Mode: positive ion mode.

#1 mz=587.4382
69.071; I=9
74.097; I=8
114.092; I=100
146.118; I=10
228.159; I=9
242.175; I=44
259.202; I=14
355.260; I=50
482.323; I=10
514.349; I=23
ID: Likely formula C30H55N3O7 ([M+NH4]+, ion C30H59N4O7+). tR 357 s.
Peaks:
- 69.071 = C5H9+
- 74.097 = C4H12N+
- 114.092 = C6H12NO+
- 146.118 = C7H16NO2+
- 228.159 = C12H22NO3+
- 259.202 = C13H27N2O3+
- 355.260 = C19H35N2O4+

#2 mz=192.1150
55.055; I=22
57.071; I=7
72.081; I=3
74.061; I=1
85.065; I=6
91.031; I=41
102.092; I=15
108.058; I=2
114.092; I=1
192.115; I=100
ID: Likely formula C9H18ClNO ([M+H]+, ion C9H19ClNO+). tR 367 s.
Structure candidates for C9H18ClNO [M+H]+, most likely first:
- N-(4-chlorobutyl)pentanamide, CCCCC(=O)NCCCCCl, p=0.43
- N-(4-chlorobutyl)-3-methylbutanamide, CC(C)CC(=O)NCCCCCl, p=0.18
- something else, p=0.39
Peaks:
- 55.055 = C4H7+ (loss of C5H12ClNO)
- 57.071 = C4H9+ (loss of C5H10ClNO)
- 72.081 = C4H10N+ (loss of C5H9ClO)
- 85.065 = C5H9O+ (loss of C4H10ClN)
- 91.031 = C4H8Cl+ (loss of C5H11NO)
- 102.092 = C5H12NO+ (loss of C4H7Cl)
- 108.058 = C4H11ClN+ (loss of C5H8O)
- 192.115 = C9H19ClNO+ precursor

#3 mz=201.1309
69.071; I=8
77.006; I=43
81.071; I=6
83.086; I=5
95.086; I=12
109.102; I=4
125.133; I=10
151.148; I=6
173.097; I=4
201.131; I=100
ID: The ion is C11H21OS+. tR 375 s.
Peaks:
- 69.071 = C5H9+ (loss of C6H12OS)
- 77.006 = C2H5OS+ (loss of C9H16)
- 81.071 = C6H9+ (loss of C5H12OS)
- 83.086 = C6H11+ (loss of C5H10OS)
- 95.086 = C7H11+ (loss of C4H10OS)
- 109.102 = C8H13+ (loss of C3H8OS)
- 125.133 = C9H17+ (loss of C2H4OS)
- 151.148 = C11H19+ (loss of H2OS)
- 201.131 = C11H21OS+ precursor

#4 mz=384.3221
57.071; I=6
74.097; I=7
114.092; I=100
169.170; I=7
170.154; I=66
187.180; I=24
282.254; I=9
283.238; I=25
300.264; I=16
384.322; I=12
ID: Likely formula C21H41N3O3 ([M+H]+, ion C21H42N3O3+). tR 377 s.
Peaks:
- 57.071 = C4H9+
- 74.097 = C4H12N+
- 114.092 = C6H12NO+
- 169.170 = C10H21N2+
- 170.154 = C10H20NO+
- 187.180 = C10H23N2O+ (loss of C11H19NO2)
- 282.254 = C16H32N3O+ (loss of C5H10O2)
- 283.238 = C16H31N2O2+ (loss of C5H11NO)
- 384.322 = C21H42N3O3+ precursor

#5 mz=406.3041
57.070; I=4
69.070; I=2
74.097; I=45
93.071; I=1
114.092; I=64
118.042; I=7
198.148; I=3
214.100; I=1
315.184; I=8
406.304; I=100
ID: Likely formula C21H41N3O3 ([M+Na]+, ion C21H41N3NaO3+). Likely class: Fatty Acyls. This ion alone may not settle the call. tR 377 s.
Peaks:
- 57.070 = C4H9+
- 74.097 = C4H12N+
- 114.092 = C6H12NO+
- 118.042 = C8H6O+•
- 198.148 = C11H20NO2+
- 406.304 = C21H41N3NaO3+ precursor

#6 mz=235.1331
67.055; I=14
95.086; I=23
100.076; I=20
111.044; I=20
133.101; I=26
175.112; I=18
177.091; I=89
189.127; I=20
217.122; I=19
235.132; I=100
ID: The ion is C14H19O3+. tR 385 s.
Peaks:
- 67.055 = C5H7+ (loss of C9H12O3)
- 95.086 = C7H11+ (loss of C7H8O3)
- 111.044 = C6H7O2+ (loss of C8H12O)
- 133.101 = C10H13+ (loss of C4H6O3)
- 175.112 = C12H15O+ (loss of C2H4O2)
- 177.091 = C11H13O2+ (loss of C3H6O)
- 189.127 = C13H17O+ (loss of CH2O2)
- 217.122 = C14H17O2+ (loss of H2O)
- 235.132 = C14H19O3+ precursor

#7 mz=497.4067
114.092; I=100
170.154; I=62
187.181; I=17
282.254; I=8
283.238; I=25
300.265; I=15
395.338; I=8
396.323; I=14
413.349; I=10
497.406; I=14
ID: Likely formula C27H52N4O4 ([M+H]+, ion C27H53N4O4+). tR 385 s.
Peaks:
- 114.092 = C6H12NO+
- 170.154 = C10H20NO+
- 187.181 = C10H23N2O+
- 282.254 = C16H32N3O+
- 283.238 = C16H31N2O2+
- 300.265 = C16H34N3O2+ (loss of C11H19NO2)
- 396.323 = C22H42N3O3+ (loss of C5H11NO)
- 497.406 = C27H53N4O4+ precursor

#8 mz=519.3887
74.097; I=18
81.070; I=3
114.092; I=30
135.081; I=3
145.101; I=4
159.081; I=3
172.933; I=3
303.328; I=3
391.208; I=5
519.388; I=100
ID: Likely formula C27H52N4O4 ([M+Na]+, ion C27H52N4NaO4+). Likely class: Fatty Acyls. This ion alone may not settle the call. tR 385 s.
Peaks:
- 74.097 = C4H12N+
- 81.070 = C6H9+
- 114.092 = C6H12NO+
- 135.081 = C9H11O+
- 145.101 = C11H13+
- 159.081 = C11H11O+
- 519.388 = C27H52N4NaO4+ precursor

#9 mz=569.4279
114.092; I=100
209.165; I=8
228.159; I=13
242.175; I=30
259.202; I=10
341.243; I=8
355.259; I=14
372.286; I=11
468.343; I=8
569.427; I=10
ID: Likely formula C30H56N4O6 ([M+H]+, ion C30H57N4O6+). Likely class: Fatty Acyls. tR 386 s.
Structure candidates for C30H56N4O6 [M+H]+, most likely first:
- CCCCC(=O)NCCCCCC(=O)NCCCCCC(=O)NCCCCCC(=O)NCCCCCC(=O)OC (in silico), p=0.14
- something else, p=0.86
Peaks:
- 114.092 = C6H12NO+
- 209.165 = C12H21N2O+
- 228.159 = C12H22NO3+
- 242.175 = C13H24NO3+
- 259.202 = C13H27N2O3+
- 569.427 = C30H57N4O6+ precursor

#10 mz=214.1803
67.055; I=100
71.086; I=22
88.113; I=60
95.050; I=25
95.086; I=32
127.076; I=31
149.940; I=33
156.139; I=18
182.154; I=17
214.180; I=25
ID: The ion is C12H24NO2+. tR 387 s.
Peaks:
- 67.055 = C5H7+ (loss of C7H17NO2)
- 71.086 = C5H11+ (loss of C7H13NO2)
- 88.113 = C5H14N+ (loss of C7H10O2)
- 95.050 = C6H7O+ (loss of C6H17NO)
- 95.086 = C7H11+ (loss of C5H13NO2)
- 127.076 = C7H11O2+ (loss of C5H13N)
- 156.139 = C9H18NO+ (loss of C3H6O)
- 182.154 = C11H20NO+ (loss of CH4O)
- 214.180 = C12H24NO2+ precursor

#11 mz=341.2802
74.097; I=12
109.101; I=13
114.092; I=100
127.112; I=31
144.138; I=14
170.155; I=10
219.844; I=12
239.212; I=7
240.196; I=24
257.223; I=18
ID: Likely formula C19H36N2O3 ([M+H]+, ion C19H37N2O3+). tR 402 s.
Peaks:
- 74.097 = C4H12N+
- 109.101 = C8H13+
- 114.092 = C6H12NO+
- 127.112 = C8H15O+
- 144.138 = C8H18NO+ (loss of C11H19NO2)
- 170.155 = C10H20NO+ (loss of C9H17NO2)
- 239.212 = C14H27N2O+ (loss of C5H10O2)
- 240.196 = C14H26NO2+ (loss of C5H11NO)
- 257.223 = C14H29N2O2+ (loss of C5H8O)

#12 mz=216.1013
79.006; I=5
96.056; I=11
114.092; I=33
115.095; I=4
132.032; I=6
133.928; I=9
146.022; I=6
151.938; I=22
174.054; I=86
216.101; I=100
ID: The ion is C8H15ClN5+. May be an in-source fragment. tR 408 s.
Peaks:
- 96.056 = C4H6N3+ (loss of C4H9ClN2)
- 132.032 = C4H7ClN3+ (loss of C4H8N2)
- 174.054 = C5H9ClN5+ (loss of C3H6)
- 216.101 = C8H15ClN5+ precursor

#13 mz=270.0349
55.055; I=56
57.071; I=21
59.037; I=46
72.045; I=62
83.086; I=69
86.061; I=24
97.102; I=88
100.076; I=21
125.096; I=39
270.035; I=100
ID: Level 4: C12H12ClNO2S | [M+H]+. tR 418 s.
Peaks:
- 55.055 = C4H7+
- 57.071 = C4H9+
- 72.045 = C3H6NO+ (loss of C9H7ClOS)
- 83.086 = C6H11+ (loss of C6H2ClNO2S)
- 86.061 = C4H8NO+ (loss of C8H5ClOS)
- 100.076 = C5H10NO+ (loss of C7H3ClOS)
- 270.035 = C12H13ClNO2S+ precursor

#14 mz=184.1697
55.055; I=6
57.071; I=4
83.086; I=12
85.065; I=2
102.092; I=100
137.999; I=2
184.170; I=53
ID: Likely formula C11H21NO ([M+H]+, ion C11H22NO+). tR 419 s.
Structure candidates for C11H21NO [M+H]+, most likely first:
- N-cyclohexylpentanamide, CCCCC(=O)NC1CCCCC1, p=0.05
- N-cyclohexyl-2-methylbutanamide, CCC(C)C(=O)NC1CCCCC1, p=0.04
- N-cyclohexyl-3-methylbutanamide, CC(C)CC(=O)NC1CCCCC1, p=0.03
- something else, p=0.88
Peaks:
- 55.055 = C4H7+ (loss of C7H15NO)
- 83.086 = C6H11+ (loss of C5H11NO)
- 102.092 = C5H12NO+ (loss of C6H10)
- 184.170 = C11H22NO+ precursor

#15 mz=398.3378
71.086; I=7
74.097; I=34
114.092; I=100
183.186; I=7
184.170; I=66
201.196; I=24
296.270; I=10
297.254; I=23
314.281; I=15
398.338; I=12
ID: The ion is C22H44N3O3+. tR 423 s.
Peaks:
- 71.086 = C5H11+
- 74.097 = C4H12N+
- 114.092 = C6H12NO+
- 183.186 = C11H23N2+
- 184.170 = C11H22NO+
- 201.196 = C11H25N2O+ (loss of C11H19NO2)
- 296.270 = C17H34N3O+ (loss of C5H10O2)
- 297.254 = C17H33N2O2+ (loss of C5H11NO)
- 314.281 = C17H36N3O2+ (loss of C5H8O)
- 398.338 = C22H44N3O3+ precursor

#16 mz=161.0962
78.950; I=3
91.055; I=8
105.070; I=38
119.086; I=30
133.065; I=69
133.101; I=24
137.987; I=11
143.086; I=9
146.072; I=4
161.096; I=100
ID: The ion is C11H13O+. tR 424 s.
Peaks:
- 91.055 = C7H7+ (loss of C4H6O)
- 105.070 = C8H9+ (loss of C3H4O)
- 119.086 = C9H11+ (loss of C2H2O)
- 133.065 = C9H9O+ (loss of C2H4)
- 133.101 = C10H13+ (loss of CO)
- 143.086 = C11H11+ (loss of H2O)
- 161.096 = C11H13O+ precursor

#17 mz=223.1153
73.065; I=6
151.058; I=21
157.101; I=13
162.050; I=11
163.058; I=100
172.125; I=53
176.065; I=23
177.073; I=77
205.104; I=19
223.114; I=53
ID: Likely formula C13H18OS ([M+H]+, ion C13H19OS+). tR 428 s.
Peaks:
- 73.065 = C4H9O+ (loss of C9H10S)
- 151.058 = C9H11S+ (loss of C4H8O)
- 157.101 = C12H13+ (loss of CH6OS)
- 162.050 = C10H10S+•
- 163.058 = C10H11S+ (loss of C3H8O)
- 172.125 = C13H16+•
- 176.065 = C11H12S+•
- 177.073 = C11H13S+ (loss of C2H6O)
- 205.104 = C13H17S+ (loss of H2O)
- 223.114 = C13H19OS+ precursor

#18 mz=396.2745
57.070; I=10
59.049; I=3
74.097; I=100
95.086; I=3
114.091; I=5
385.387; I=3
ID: The ion is C22H38NO5+. tR 442 s.
Peaks:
- 57.070 = C4H9+
- 74.097 = C4H12N+
- 114.091 = C6H12NO+

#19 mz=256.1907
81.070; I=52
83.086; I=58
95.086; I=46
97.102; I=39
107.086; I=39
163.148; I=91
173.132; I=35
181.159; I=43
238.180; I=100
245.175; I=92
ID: The ion is C14H26NO3+. tR 442 s.
Peaks:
- 81.070 = C6H9+ (loss of C8H17NO3)
- 83.086 = C6H11+ (loss of C8H15NO3)
- 95.086 = C7H11+ (loss of C7H15NO3)
- 97.102 = C7H13+ (loss of C7H13NO3)
- 107.086 = C8H11+ (loss of C6H15NO3)
- 163.148 = C12H19+ (loss of C2H7NO3)
- 173.132 = C13H17+ (loss of CH9NO3)
- 181.159 = C12H21O+ (loss of C2H5NO2)
- 238.180 = C14H24NO2+ (loss of H2O)

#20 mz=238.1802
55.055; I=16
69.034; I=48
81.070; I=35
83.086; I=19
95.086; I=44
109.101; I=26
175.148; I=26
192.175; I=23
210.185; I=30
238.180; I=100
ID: The ion is C14H24NO2+. Co-elutes with scan 19, which gives this ion as a fragment: possibly formed in the source. tR 443 s.
Peaks:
- 55.055 = C4H7+ (loss of C10H17NO2)
- 69.034 = C4H5O+ (loss of C10H19NO)
- 81.070 = C6H9+ (loss of C8H15NO2)
- 83.086 = C6H11+ (loss of C8H13NO2)
- 95.086 = C7H11+ (loss of C7H13NO2)
- 109.101 = C8H13+ (loss of C6H11NO2)
- 175.148 = C13H19+ (loss of CH5NO2)
- 192.175 = C13H22N+ (loss of CH2O2)
- 210.185 = C13H24NO+ (loss of CO)
- 238.180 = C14H24NO2+ precursor

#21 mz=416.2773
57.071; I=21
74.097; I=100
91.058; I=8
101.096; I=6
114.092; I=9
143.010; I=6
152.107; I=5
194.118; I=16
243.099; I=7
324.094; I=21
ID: The ion is C18H43NO7P+. tR 445 s.
Peaks:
- 57.071 = C4H9+
- 101.096 = C6H13O+
- 143.010 = C2H8O5P+
- 152.107 = C9H14NO+
- 194.118 = C11H16NO2+

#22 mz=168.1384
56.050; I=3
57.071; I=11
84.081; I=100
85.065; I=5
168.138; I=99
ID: Likely formula C10H17NO ([M+H]+, ion C10H18NO+). tR 446 s.
Peaks:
- 57.071 = C4H9+ (loss of C6H9NO)
- 84.081 = C5H10N+ (loss of C5H8O)
- 85.065 = C5H9O+ (loss of C5H9N)
- 168.138 = C10H18NO+ precursor

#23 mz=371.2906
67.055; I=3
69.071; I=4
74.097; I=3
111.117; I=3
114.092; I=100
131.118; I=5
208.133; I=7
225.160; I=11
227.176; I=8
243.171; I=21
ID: The ion is C20H39N2O4+. tR 448 s.
Peaks:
- 69.071 = C5H9+
- 114.092 = C6H12NO+
- 131.118 = C6H15N2O+
- 225.160 = C12H21N2O2+ (loss of C8H18O2)
- 227.176 = C12H23N2O2+ (loss of C8H16O2)
- 243.171 = C12H23N2O3+ (loss of C8H16O)

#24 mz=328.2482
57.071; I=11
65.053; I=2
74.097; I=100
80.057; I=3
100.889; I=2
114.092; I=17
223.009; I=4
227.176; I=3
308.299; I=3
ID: The ion is C18H34NO4+. tR 465 s.
Peaks:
- 57.071 = C4H9+
- 74.097 = C4H12N+
- 114.092 = C6H12NO+

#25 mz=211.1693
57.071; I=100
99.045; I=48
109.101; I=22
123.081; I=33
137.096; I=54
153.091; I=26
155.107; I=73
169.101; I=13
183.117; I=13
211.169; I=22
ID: Likely formula C13H22O2 ([M+H]+, ion C13H23O2+). tR 466 s.
Peaks:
- 57.071 = C4H9+ (loss of C9H14O2)
- 99.045 = C5H7O2+ (loss of C8H16)
- 109.101 = C8H13+ (loss of C5H10O2)
- 123.081 = C8H11O+ (loss of C5H12O)
- 137.096 = C9H13O+ (loss of C4H10O)
- 153.091 = C9H13O2+ (loss of C4H10)
- 155.107 = C9H15O2+ (loss of C4H8)
- 211.169 = C13H23O2+ precursor

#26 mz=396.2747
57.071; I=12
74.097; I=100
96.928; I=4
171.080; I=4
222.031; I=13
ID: The ion is C22H38NO5+. tR 476 s.
Structure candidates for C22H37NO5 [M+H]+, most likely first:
- 2-[1-(diethylamino)octyl]-3,4,5-trimethoxybenzoic acid, CCCCCCCC(c1c(C(=O)O)cc(OC)c(OC)c1OC)N(CC)CC, p=0.27
- something else, p=0.73
Peaks:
- 57.071 = C4H9+
- 74.097 = C4H12N+
- 171.080 = C12H11O+

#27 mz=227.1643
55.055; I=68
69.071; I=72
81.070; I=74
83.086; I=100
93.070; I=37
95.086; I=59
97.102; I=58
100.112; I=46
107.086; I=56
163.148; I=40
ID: Likely formula C13H22O3 ([M+H]+, ion C13H23O3+). tR 483 s.
Peaks:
- 55.055 = C4H7+ (loss of C9H16O3)
- 69.071 = C5H9+ (loss of C8H14O3)
- 81.070 = C6H9+ (loss of C7H14O3)
- 83.086 = C6H11+ (loss of C7H12O3)
- 93.070 = C7H9+ (loss of C6H14O3)
- 95.086 = C7H11+ (loss of C6H12O3)
- 97.102 = C7H13+ (loss of C6H10O3)
- 107.086 = C8H11+ (loss of C5H12O3)
- 163.148 = C12H19+ (loss of CH2O2 + H2O)

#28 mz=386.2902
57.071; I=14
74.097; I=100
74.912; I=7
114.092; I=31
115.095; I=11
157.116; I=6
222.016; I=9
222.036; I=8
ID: The ion is C21H40NO5+. tR 487 s.
Peaks:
- 57.071 = C4H9+
- 74.097 = C4H12N+
- 114.092 = C6H12NO+

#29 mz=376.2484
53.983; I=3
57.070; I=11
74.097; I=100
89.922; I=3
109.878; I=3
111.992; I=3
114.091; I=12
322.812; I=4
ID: The ion is C22H34NO4+. tR 493 s.
Peaks:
- 57.070 = C4H9+
- 74.097 = C4H12N+
- 114.091 = C6H12NO+

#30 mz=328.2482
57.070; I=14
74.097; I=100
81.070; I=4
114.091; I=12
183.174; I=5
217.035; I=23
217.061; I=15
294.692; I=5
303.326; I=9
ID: The ion is C18H34NO4+. tR 507 s.
Peaks:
- 57.070 = C4H9+
- 74.097 = C4H12N+
- 114.091 = C6H12NO+
- 183.174 = C12H23O+ (loss of C6H11NO3)

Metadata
Source given for the study: environmental samples
Acquired on: Q Exactive
Run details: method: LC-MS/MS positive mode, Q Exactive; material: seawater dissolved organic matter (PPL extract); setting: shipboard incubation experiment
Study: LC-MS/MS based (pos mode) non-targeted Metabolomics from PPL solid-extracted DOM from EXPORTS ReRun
